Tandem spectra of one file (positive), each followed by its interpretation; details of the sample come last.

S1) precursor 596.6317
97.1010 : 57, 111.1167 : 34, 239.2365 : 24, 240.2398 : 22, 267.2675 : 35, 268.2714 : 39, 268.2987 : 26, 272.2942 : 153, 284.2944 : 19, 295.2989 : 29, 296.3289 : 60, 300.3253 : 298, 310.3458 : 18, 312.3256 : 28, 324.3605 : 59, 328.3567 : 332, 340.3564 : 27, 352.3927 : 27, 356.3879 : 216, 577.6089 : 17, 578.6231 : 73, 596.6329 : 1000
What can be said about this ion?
C39H82NO2+ fits the precursor and fragments; [M+H]+ of C39H81NO2. Structure not assigned. Elutes at 3823 s.

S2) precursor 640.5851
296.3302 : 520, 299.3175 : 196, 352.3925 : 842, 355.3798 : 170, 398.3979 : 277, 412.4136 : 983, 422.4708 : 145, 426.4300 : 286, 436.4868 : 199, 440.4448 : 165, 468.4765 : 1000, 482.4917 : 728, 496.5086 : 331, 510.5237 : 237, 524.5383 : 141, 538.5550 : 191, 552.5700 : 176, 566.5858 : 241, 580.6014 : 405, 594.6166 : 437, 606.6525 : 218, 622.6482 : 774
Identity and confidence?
The ion is C39H78NO5+. Likely class: Glycerolipids. (p = 0.99). Elutes at 3799 s.

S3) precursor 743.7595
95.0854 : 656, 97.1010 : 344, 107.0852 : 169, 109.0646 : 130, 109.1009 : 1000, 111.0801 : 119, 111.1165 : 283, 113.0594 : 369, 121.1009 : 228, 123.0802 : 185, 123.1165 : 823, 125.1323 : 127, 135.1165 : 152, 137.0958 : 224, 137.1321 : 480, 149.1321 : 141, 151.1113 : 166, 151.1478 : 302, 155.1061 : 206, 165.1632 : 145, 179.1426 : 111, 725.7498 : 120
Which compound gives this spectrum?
Level 4: C51H98O2 | [M+H]+. Elutes at 4184 s.

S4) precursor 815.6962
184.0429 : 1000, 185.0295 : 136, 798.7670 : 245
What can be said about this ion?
The ion is C47H96N2O6P+. (p = 0.90). Elutes at 3845 s.

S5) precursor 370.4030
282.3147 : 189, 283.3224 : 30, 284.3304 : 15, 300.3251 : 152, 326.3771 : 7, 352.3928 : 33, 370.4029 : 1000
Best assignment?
The ion is C24H52NO+. Likely class: Organonitrogen compounds. (p = 0.99). Elutes at 3787 s.

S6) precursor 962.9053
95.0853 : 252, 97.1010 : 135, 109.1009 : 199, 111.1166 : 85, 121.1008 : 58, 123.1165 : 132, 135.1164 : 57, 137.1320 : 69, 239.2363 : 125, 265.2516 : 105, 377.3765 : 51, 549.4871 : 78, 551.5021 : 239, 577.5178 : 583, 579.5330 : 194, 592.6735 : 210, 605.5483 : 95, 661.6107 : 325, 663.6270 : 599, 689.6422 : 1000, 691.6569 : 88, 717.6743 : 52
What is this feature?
The ion is C61H120NO6+. Likely class: Glycerolipids. (p = 1.00). Elutes at 4397 s.

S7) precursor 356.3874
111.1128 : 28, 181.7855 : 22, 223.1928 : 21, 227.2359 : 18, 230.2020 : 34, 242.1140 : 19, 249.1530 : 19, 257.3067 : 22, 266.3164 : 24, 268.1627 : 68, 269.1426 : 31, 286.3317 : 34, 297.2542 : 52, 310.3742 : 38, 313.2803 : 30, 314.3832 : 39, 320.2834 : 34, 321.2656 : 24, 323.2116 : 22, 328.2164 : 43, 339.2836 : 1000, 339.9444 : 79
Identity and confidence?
No confident match or formula. Elutes at 4226 s.

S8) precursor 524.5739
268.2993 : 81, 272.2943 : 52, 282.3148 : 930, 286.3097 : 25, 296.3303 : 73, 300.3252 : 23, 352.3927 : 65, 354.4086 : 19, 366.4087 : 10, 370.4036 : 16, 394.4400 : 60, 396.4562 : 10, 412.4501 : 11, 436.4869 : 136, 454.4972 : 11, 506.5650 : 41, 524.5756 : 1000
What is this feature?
C35H74NO+; most likely C35H74NO as [M]+. No structure assigned. Likely class: Organonitrogen compounds. (p = 0.76). Elutes at 4275 s.

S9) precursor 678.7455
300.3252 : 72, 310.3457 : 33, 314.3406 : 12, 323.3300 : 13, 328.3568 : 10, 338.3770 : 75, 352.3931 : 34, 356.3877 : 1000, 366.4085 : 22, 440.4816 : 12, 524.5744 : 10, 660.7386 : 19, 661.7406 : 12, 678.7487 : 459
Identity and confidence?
Best formula C46H95NO as [M+H]+; not identified further. Elutes at 4478 s.

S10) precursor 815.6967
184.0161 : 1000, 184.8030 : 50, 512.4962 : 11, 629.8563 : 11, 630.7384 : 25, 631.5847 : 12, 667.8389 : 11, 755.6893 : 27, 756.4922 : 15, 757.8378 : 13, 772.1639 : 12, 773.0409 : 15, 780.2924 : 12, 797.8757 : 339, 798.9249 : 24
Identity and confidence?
The ion is C47H96N2O6P+. (p = 0.98). Elutes at 4689 s.

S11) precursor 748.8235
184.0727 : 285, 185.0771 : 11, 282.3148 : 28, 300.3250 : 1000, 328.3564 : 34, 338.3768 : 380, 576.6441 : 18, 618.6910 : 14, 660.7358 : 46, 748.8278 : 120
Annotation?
Precursor ion composition C51H106NO+; no structure assigned. Elutes at 4537 s.

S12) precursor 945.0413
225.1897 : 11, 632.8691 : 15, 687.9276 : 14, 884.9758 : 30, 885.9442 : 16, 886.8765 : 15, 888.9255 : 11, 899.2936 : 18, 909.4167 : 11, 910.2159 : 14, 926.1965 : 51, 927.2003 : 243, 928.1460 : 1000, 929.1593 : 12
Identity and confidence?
Not annotated. Elutes at 4536 s.

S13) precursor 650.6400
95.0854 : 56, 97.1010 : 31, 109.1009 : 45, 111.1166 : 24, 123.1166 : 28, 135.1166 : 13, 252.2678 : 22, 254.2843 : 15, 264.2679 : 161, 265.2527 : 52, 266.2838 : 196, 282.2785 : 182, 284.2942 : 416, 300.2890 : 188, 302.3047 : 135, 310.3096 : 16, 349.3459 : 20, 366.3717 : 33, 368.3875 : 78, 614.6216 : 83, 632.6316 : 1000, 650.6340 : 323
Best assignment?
The ion is C42H84NO3+. Likely class: Sphingolipids. (p = 1.00). Elutes at 3866 s.

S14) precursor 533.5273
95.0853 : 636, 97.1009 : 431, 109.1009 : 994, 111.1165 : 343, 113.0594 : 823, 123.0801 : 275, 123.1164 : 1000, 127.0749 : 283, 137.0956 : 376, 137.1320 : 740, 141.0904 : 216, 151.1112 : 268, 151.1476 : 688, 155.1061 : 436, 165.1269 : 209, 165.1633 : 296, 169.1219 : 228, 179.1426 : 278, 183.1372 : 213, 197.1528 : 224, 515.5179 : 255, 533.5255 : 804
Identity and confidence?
The ion is C36H69O2+. (p = 0.93). Elutes at 3687 s.

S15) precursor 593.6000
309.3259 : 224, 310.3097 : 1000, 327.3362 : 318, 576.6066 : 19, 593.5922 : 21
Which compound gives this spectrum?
C38H77N2O2+; most likely C38H76N2O2 as [M+H]+. No structure assigned. Likely class: Fatty Acyls. (p = 0.99). Elutes at 3738 s.
Candidates for C38H76N2O2 [M+H]+, with the chance of each: 0.55 CCCCCCCCCCCCCCCCCC(=O)NCCNC(=O)CCCCCCCCCCCCCCCCC; 0.45 none of these

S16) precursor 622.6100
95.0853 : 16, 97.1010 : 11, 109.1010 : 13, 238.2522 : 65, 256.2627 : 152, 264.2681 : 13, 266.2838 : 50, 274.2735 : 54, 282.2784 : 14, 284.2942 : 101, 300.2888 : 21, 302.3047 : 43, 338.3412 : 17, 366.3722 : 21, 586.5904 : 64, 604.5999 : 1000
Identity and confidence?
C40H80NO3+; most likely C40H79NO3 as [M+H]+. No structure assigned. Likely class: Sphingolipids. (p = 1.00). Elutes at 3742 s.

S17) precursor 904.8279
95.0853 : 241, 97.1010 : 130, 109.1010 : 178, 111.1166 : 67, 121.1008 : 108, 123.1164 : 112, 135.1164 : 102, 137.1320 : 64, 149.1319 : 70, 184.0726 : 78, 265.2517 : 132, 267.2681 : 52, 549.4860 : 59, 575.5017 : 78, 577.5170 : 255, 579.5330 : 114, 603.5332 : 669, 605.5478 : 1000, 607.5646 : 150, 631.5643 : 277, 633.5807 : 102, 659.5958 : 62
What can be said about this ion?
triacylglycerol; TG 54:2; C57H106O6; [M+NH4]+. Elutes at 4313 s.

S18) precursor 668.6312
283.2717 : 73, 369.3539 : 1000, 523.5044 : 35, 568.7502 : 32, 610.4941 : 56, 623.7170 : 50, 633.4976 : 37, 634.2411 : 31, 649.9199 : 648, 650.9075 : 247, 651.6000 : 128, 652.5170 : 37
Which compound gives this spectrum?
Fragments are those of a cholesteryl ester. Mass fits CE 18:1, C45H78O2, as [M+NH4]+. The chain is known only by its carbons and double bonds. Elutes at 4376 s.

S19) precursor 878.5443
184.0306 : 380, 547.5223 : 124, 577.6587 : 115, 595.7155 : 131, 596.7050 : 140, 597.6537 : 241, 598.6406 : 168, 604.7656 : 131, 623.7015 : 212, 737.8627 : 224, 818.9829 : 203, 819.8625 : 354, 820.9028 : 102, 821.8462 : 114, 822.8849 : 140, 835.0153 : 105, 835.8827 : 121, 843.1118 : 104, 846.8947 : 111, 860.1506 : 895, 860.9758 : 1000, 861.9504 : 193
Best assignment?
Unknown. Elutes at 4104 s.

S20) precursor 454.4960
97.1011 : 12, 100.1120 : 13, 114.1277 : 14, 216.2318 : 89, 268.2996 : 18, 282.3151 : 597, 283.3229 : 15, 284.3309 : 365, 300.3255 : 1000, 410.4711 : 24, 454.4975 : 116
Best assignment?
C30H64NO+; most likely C30H64NO as [M]+. No structure assigned. (p = 0.78). Elutes at 4095 s.

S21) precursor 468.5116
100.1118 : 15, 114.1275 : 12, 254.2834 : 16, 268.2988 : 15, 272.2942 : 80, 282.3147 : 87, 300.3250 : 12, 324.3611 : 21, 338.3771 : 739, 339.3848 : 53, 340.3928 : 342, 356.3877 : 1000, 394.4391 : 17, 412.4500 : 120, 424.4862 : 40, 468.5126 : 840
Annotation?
C31H66NO+; most likely C31H66NO as [M]+. No structure assigned. (p = 0.83). Elutes at 4165 s.

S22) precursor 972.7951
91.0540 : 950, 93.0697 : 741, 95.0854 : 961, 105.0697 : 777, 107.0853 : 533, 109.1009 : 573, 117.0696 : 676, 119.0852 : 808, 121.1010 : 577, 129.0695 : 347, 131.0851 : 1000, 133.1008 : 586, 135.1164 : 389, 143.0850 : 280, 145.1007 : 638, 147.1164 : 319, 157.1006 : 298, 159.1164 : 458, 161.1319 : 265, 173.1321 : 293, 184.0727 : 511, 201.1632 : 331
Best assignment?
TG 60:10, C63H102O6, [M+NH4]+ (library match). Only the total of carbons and double bonds is known. Belongs to triacylglycerol. Elutes at 4157 s.

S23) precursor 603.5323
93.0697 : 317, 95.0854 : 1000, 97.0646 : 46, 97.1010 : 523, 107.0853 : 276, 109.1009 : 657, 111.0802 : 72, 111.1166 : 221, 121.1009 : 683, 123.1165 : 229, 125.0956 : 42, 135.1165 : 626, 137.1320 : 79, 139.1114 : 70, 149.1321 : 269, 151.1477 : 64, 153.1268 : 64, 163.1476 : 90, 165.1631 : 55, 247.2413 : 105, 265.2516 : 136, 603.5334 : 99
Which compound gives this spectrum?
The ion is C39H71O4+. Likely class: Glycerolipids. (p = 1.00). Elutes at 4256 s.

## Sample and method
Species: Homo sapiens
Instrument: LTQ Orbitrap Velos
This injection: treatment: mock infection (control); method: lipidomics LC-MS/MS, HSST3 column, positive mode; material: primary lung fibroblasts; time: 48 h
Data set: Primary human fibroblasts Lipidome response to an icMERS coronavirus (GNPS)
